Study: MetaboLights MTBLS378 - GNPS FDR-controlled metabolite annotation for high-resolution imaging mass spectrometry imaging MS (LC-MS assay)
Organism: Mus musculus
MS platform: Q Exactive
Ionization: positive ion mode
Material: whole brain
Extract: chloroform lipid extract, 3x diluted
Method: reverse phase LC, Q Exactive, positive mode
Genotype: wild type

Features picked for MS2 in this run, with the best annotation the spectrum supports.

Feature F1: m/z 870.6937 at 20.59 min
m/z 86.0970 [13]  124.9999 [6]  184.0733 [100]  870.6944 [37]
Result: Likely formula C50H96NO8P ([M+H]+, ion C50H97NO8P+). Likely class: Glycerophospholipids.

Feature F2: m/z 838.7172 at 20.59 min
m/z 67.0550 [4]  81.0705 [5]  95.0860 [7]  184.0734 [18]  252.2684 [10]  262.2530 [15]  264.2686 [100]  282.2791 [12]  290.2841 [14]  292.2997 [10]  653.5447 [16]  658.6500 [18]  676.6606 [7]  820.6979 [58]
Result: Likely formula C50H95NO8 ([M+H]+, ion C50H96NO8+). Likely class: Sphingolipids.

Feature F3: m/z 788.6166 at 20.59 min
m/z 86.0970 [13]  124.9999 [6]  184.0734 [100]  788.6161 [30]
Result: [M+H]+ of PC 36:1, C44H86NO8P (rule-based lipid annotation). Only the total of carbons and double bonds is known.
